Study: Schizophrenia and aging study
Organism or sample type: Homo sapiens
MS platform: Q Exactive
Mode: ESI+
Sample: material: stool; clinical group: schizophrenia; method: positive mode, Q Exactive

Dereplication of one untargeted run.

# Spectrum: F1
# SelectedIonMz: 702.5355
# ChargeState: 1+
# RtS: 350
57.0703, Intensität 44 <C4H9+>
58.0737, Intensität 1
59.0496, Intensität 2
69.0702, Intensität 6 <C5H9+>
71.0858, Intensität 42 <C5H11+>
72.0891, Intensität 2
73.0650, Intensität 5 <C4H9O+>
83.0856, Intensität 3
85.1012, Intensität 27 <C6H13+>
86.1045, Intensität 1
87.0441, Intensität 13 <C4H7O2+>
89.0597, Intensität 100 <C4H9O2+>
90.0631, Intensität 3
91.8878, Intensität 2
97.1012, Intensität 3
99.1168, Intensität 3
111.1168, Intensität 3
113.1325, Intensität 2
117.0911, Intensität 7 <C6H13O2+>
127.1482, Intensität 1
131.0705, Intensität 3
133.0861, Intensität 47 <C6H13O3+>
134.0894, Intensität 4
175.0961, Intensität 2
177.1124, Intensität 11 <C8H17O4+>
178.1156, Intensität 1
221.1384, Intensität 1
315.2900, Intensität 2
$$$$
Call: C35H76NO12+; most likely C35H72O12 as [M+NH4]+. No structure assigned. Likely class: Organooxygen compounds.
Structure candidates for C35H72O12 [M+NH4]+, most likely first: CCCCCCCCCCCCCOCCOCCOCCOCCOCCOCCOCCOCCOCCOCCOCCO: 0.30 | CC(C)CCCCCCCCCCOCCOCCOCCOCCOCCOCCOCCOCCOCCOCCOCCO: 0.08 | none of these: 0.62

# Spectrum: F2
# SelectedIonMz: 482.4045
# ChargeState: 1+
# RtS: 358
57.0703, Intensität 47 <C4H9+>
58.0737, Intensität 2
69.0701, Intensität 4 <C5H9+>
71.0857, Intensität 48 <C5H11+>
72.0891, Intensität 2
73.0650, Intensität 3
83.0856, Intensität 3
85.1012, Intensität 31 <C6H13+>
86.1046, Intensität 2
87.0440, Intensität 3
89.0597, Intensität 100
90.0630, Intensität 4
97.1012, Intensität 3
99.1168, Intensität 3
111.1169, Intensität 3
113.1325, Intensität 2
117.0911, Intensität 2
125.1326, Intensität 2
133.0861, Intensität 60
134.0893, Intensität 4
177.1122, Intensität 13
195.1230, Intensität 2
221.1381, Intensität 2
239.1487, Intensität 2
283.1748, Intensität 15 <C12H27O7+>
284.1784, Intensität 3
465.3783, Intensität 7 <C25H53O7+ (NH3 lost)>
466.3816, Intensität 3
$$$$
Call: C25H56NO7+; most likely C25H52O7 as [M+NH4]+. No structure assigned. Likely class: Organooxygen compounds.
Structure candidates for C25H52O7 [M+NH4]+, most likely first: CCCCCCCCCCCCCOCCOCCOCCOCCOCCOCCO: 0.30 | CC(C)CCCCCCCCCCOCCOCCOCCOCCOCCOCCO: 0.11 | none of these: 0.59

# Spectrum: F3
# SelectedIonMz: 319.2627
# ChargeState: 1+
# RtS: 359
57.0703, Intensität 46 <C4H9+>
67.0545, Intensität 38 <C5H7+>
69.0701, Intensität 31 <C5H9+>
71.0857, Intensität 41 <C5H11+>
79.0543, Intensität 21 <C6H7+>
81.0336, Intensität 34 <C5H5O+>
81.0700, Intensität 49 <C6H9+>
83.0492, Intensität 31 <C5H7O+>
83.0856, Intensität 34 <C6H11+>
85.1012, Intensität 18 <C6H13+>
87.0440, Intensität 33 <C4H7O2+>
89.0596, Intensität 32
91.0541, Intensität 18 <C7H7+>
93.0698, Intensität 31 <C7H9+>
95.0491, Intensität 34 <C6H7O+>
95.0855, Intensität 60 <C7H11+>
97.0648, Intensität 20 <C6H9O+>
97.1011, Intensität 20 <C7H13+>
107.0855, Intensität 27 <C8H11+>
109.1012, Intensität 22 <C8H13+>
113.0597, Intensität 100 <C6H9O2+>
119.0856, Intensität 22 <C9H11+>
121.1013, Intensität 40 <C9H13+>
135.1170, Intensität 28 <C10H15+>
149.1326, Intensität 23 <C11H17+>
151.0967, Intensität 20
165.0910, Intensität 86 <C10H13O2+>
265.2525, Intensität 27 <C18H33O+ (C3H2O lost)>
$$$$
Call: The ion is C21H35O2+.

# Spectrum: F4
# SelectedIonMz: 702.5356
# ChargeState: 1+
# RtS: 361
57.0703, Intensität 36 <C4H9+>
58.0737, Intensität 2
59.0496, Intensität 1
69.0701, Intensität 4
71.0858, Intensität 35 <C5H11+>
72.0891, Intensität 2
73.0650, Intensität 8 <C4H9O+>
83.0856, Intensität 2
85.1012, Intensität 24 <C6H13+>
87.0441, Intensität 12 <C4H7O2+>
89.0597, Intensität 100 <C4H9O2+>
90.0630, Intensität 5
97.1011, Intensität 2
99.1167, Intensität 3
107.0703, Intensität 1
111.1168, Intensität 3
113.1324, Intensität 2
117.0910, Intensität 8 <C6H13O2+>
127.1482, Intensität 2
131.0704, Intensität 3
133.0861, Intensität 57 <C6H13O3+>
134.0894, Intensität 4
175.0966, Intensität 1
177.1122, Intensität 13 <C8H17O4+>
178.1158, Intensität 1
183.2108, Intensität 1
221.1381, Intensität 2
315.2894, Intensität 1
$$$$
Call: C35H76NO12+; most likely C35H72O12 as [M+NH4]+. No structure assigned. Likely class: Organooxygen compounds.
Structure candidates for C35H72O12 [M+NH4]+, most likely first: CCCCCCCCCCCCCOCCOCCOCCOCCOCCOCCOCCOCCOCCOCCOCCO: 0.30 | CC(C)CCCCCCCCCCOCCOCCOCCOCCOCCOCCOCCOCCOCCOCCOCCO: 0.08 | none of these: 0.62

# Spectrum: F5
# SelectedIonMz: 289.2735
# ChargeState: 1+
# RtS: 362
55.0546, Intensität 1
57.0703, Intensität 100 <C4H9+>
58.0737, Intensität 4
69.0701, Intensität 2
71.0858, Intensität 90 <C5H11+>
72.0891, Intensität 4
85.1012, Intensität 54 <C6H13+>
86.1046, Intensität 3
89.0596, Intensität 21
90.9765, Intensität 17
95.0855, Intensität 2
97.0650, Intensität 1
99.0439, Intensität 1
99.1167, Intensität 4
107.0703, Intensität 16 <C4H11O3+>
109.0648, Intensität 1
111.1171, Intensität 2
121.1014, Intensität 2
122.8350, Intensität 1
123.0807, Intensität 2
127.0754, Intensität 3
165.0911, Intensität 4
169.0861, Intensität 5
186.9953, Intensität 1
220.9343, Intensität 3
226.1802, Intensität 4
231.8888, Intensität 1
239.9634, Intensität 1
$$$$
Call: C17H37O3+; most likely C17H36O3 as [M+H]+. No structure assigned. Likely class: Organooxygen compounds.
Structure candidates for C17H36O3 [M+H]+, most likely first: 2-(2-tridecoxyethoxy)ethanol, CCCCCCCCCCCCCOCCOCCO: 0.27 | none of these: 0.73

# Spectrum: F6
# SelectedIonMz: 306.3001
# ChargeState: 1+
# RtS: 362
57.0703, Intensität 100 <C4H9+>
58.0736, Intensität 6
69.0701, Intensität 4
71.0858, Intensität 100 <C5H11+>
72.0891, Intensität 6
83.0856, Intensität 1
85.1012, Intensität 75 <C6H13+>
86.1046, Intensität 5
89.0597, Intensität 27
90.0631, Intensität 2
90.9766, Intensität 20
95.0856, Intensität 1
97.0648, Intensität 1
97.1013, Intensität 1
99.1168, Intensität 8 <C7H15+>
107.0703, Intensität 47 <C4H11O3+>
108.0738, Intensität 2
113.1325, Intensität 4 <C8H17+>
121.1014, Intensität 1
127.1485, Intensität 3
218.2560, Intensität 1
238.9072, Intensität 1
274.1996, Intensität 1
275.8590, Intensität 1
289.2736, Intensität 14 <C17H37O3+ (NH3 lost)>
290.2771, Intensität 4
$$$$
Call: C17H40NO3+; most likely C17H36O3 as [M+NH4]+. No structure assigned. Likely class: Organooxygen compounds.
Structure candidates for C17H36O3 [M+NH4]+, most likely first: 2-(2-tridecoxyethoxy)ethanol, CCCCCCCCCCCCCOCCOCCO: 0.16 | none of these: 0.84

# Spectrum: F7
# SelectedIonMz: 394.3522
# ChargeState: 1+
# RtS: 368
57.0703, Intensität 51 <C4H9+>
58.0736, Intensität 2
69.0701, Intensität 3
71.0857, Intensität 55 <C5H11+>
72.0891, Intensität 3
73.0649, Intensität 1
83.0855, Intensität 2
85.1012, Intensität 35 <C6H13+>
86.1045, Intensität 2
87.0440, Intensität 1
89.0597, Intensität 100
90.0630, Intensität 4
97.1011, Intensität 1
99.1168, Intensität 4
107.0703, Intensität 7 <C4H11O3+>
111.1168, Intensität 2
113.1324, Intensität 2
127.1481, Intensität 2
133.0861, Intensität 51
134.0894, Intensität 4
151.0964, Intensität 8 <C6H15O4+>
177.1122, Intensität 12
178.1156, Intensität 1
195.1230, Intensität 90 <C8H19O5+>
196.1263, Intensität 8
377.3257, Intensität 37 <C21H45O5+ (NH3 lost)>
378.3293, Intensität 10
$$$$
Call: C21H48NO5+; most likely C21H44O5 as [M+NH4]+. No structure assigned. Likely class: Organooxygen compounds.
Structure candidates for C21H44O5 [M+NH4]+, most likely first: 2-[2-[2-(2-tridecoxyethoxy)ethoxy]ethoxy]ethanol, CCCCCCCCCCCCCOCCOCCOCCOCCO: 0.30 | 2-[2-[2-[2-(11-methyldodecoxy)ethoxy]ethoxy]ethoxy]ethanol, CC(C)CCCCCCCCCCOCCOCCOCCOCCO: 0.05 | none of these: 0.65

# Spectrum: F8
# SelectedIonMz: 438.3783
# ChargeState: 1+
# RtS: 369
57.0703, Intensität 37 <C4H9+>
58.0736, Intensität 2
69.0701, Intensität 2
71.0857, Intensität 37 <C5H11+>
72.0891, Intensität 2
73.0649, Intensität 2
83.0855, Intensität 1
85.1012, Intensität 26 <C6H13+>
86.1045, Intensität 2
87.0440, Intensität 1
89.0596, Intensität 100
90.0630, Intensität 4
97.1011, Intensität 2
99.1168, Intensität 3
107.0704, Intensität 1
111.1169, Intensität 2
113.1325, Intensität 2
117.0911, Intensität 1
127.1483, Intensität 1
133.0860, Intensität 68
134.0893, Intensität 5
151.0964, Intensität 5 <C6H15O4+>
177.1121, Intensität 11
195.1229, Intensität 4 <C8H19O5+>
239.1486, Intensität 52 <C10H23O6+>
240.1520, Intensität 6
421.3519, Intensität 16 <C23H49O6+ (NH3 lost)>
422.3554, Intensität 5
$$$$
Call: C23H52NO6+; most likely C23H48O6 as [M+NH4]+. No structure assigned. Likely class: Organooxygen compounds.
Structure candidates for C23H48O6 [M+NH4]+, most likely first: 2-[2-[2-[2-(2-tridecoxyethoxy)ethoxy]ethoxy]ethoxy]ethanol, CCCCCCCCCCCCCOCCOCCOCCOCCOCCO: 0.30 | none of these: 0.70

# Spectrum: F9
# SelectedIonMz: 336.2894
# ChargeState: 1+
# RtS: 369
55.0547, Intensität 17 <C4H7+>
57.0703, Intensität 36 <C4H9+>
67.0545, Intensität 60 <C5H7+>
69.0701, Intensität 34 <C5H9+>
71.0858, Intensität 34 <C5H11+>
79.0543, Intensität 21 <C6H7+>
81.0700, Intensität 92 <C6H9+>
83.0856, Intensität 32 <C6H11+>
85.1012, Intensität 23 <C6H13+>
89.0597, Intensität 88
93.0699, Intensität 38 <C7H9+>
95.0855, Intensität 100 <C7H11+>
97.1011, Intensität 17 <C7H13+>
107.0856, Intensität 36 <C8H11+>
109.1012, Intensität 58 <C8H13+>
111.0442, Intensität 14 <C6H7O2+>
119.0856, Intensität 22 <C9H11+>
121.1013, Intensität 44 <C9H13+>
123.1170, Intensität 20 <C9H15+>
133.0861, Intensität 19
133.1014, Intensität 22 <C10H13+>
135.1169, Intensität 25 <C10H15+>
147.1170, Intensität 14 <C11H15+>
149.1326, Intensität 16 <C11H17+>
151.0965, Intensität 52
161.1322, Intensität 14 <C12H17+>
301.2519, Intensität 27 <C21H33O+ (H2O + NH3 lost)>
319.2630, Intensität 45 <C21H35O2+ (NH3 lost)>
$$$$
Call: The ion is C21H38NO2+.

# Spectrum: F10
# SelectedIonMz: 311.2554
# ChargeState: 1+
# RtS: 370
55.0547, Intensität 1 <C4H7+>
57.0703, Intensität 1 <C4H9+>
60.0812, Intensität 1
67.0546, Intensität 2 <C5H7+>
69.0701, Intensität 2 <C5H9+>
71.0858, Intensität 1 <C5H11+>
81.0337, Intensität 1
81.0700, Intensität 3 <C6H9+>
83.0856, Intensität 1 <C6H11+>
85.0285, Intensität 1
85.1011, Intensität 1 <C6H13+>
90.9766, Intensität 2
91.8876, Intensität 1
93.0699, Intensität 1 <C7H9+>
95.0855, Intensität 4 <C7H11+>
97.1011, Intensität 2 <C7H13+>
107.0855, Intensität 1 <C8H11+>
107.9667, Intensität 1
109.1012, Intensität 1 <C8H13+>
121.1013, Intensität 1 <C9H13+>
123.0417, Intensität 1
123.1170, Intensität 1 <C9H15+>
135.1172, Intensität 1 <C10H15+>
149.0240, Intensität 1
158.9642, Intensität 1
181.0834, Intensität 1
295.2635, Intensität 1
311.2554, Intensität 100 <C17H36NaO3+ precursor>
$$$$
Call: C17H36NaO3+; most likely C17H36O3 as [M+Na]+. No structure assigned. Another ion of the same compound would help confirm this.

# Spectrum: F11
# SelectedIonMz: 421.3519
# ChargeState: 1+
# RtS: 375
57.0703, Intensität 31 <C4H9+>
69.0703, Intensität 3
71.0858, Intensität 28 <C5H11+>
80.9480, Intensität 2
81.0700, Intensität 2
83.0858, Intensität 2
85.1012, Intensität 19 <C6H13+>
86.1047, Intensität 2
87.0442, Intensität 2
89.0597, Intensität 100
90.0630, Intensität 4
90.9767, Intensität 4
95.0856, Intensität 2
98.9753, Intensität 5
99.0441, Intensität 2
99.1170, Intensität 2
107.0705, Intensität 3
111.1170, Intensität 2
116.9863, Intensität 2
133.0861, Intensität 50
134.0896, Intensität 4
151.0964, Intensität 6 <C6H15O4+>
158.9641, Intensität 2
177.1124, Intensität 8
195.1230, Intensität 14 <C8H19O5+>
239.1487, Intensität 17 <C10H23O6+>
377.2361, Intensität 7
377.3264, Intensität 5 <C21H45O5+ (C2H4O lost)>
$$$$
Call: C23H49O6+; most likely C23H48O6 as [M+H]+. No structure assigned. Likely class: Organooxygen compounds.
Structure candidates for C23H48O6 [M+H]+, most likely first: 2-[2-[2-[2-(2-tridecoxyethoxy)ethoxy]ethoxy]ethoxy]ethanol, CCCCCCCCCCCCCOCCOCCOCCOCCOCCO: 0.48 | none of these: 0.52

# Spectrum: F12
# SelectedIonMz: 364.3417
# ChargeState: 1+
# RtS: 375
57.0703, Intensität 73 <C4H9+>
58.0736, Intensität 4
69.0701, Intensität 3
71.0858, Intensität 82 <C5H11+>
72.0891, Intensität 6
81.0700, Intensität 5 <C6H9+>
83.0855, Intensität 4
85.1012, Intensität 63 <C6H13+>
86.1046, Intensität 3
87.0440, Intensität 17 <C4H7O2+>
89.0597, Intensität 57
90.0630, Intensität 4
90.9765, Intensität 4
95.0855, Intensität 4
97.0648, Intensität 3
99.1170, Intensität 7 <C7H15+>
103.0390, Intensität 22 <C4H7O3+>
103.0753, Intensität 7 <C5H11O2+>
107.0704, Intensität 10 <C4H11O3+>
107.0855, Intensität 3
119.0704, Intensität 12 <C5H11O3+>
133.0861, Intensität 20
147.0655, Intensität 9
151.0965, Intensität 100 <C6H15O4+>
152.0999, Intensität 5
165.0758, Intensität 12
347.3154, Intensität 25 <C20H43O4+ (NH3 lost)>
348.3194, Intensität 9
$$$$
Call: C20H46NO4+; most likely C20H42O4 as [M+NH4]+. No structure assigned. Likely class: Organooxygen compounds.
Structure candidates for C20H42O4 [M+NH4]+, most likely first: 2-[2-(2-tetradecoxyethoxy)ethoxy]ethanol, CCCCCCCCCCCCCCOCCOCCOCCO: 0.44 | none of these: 0.56
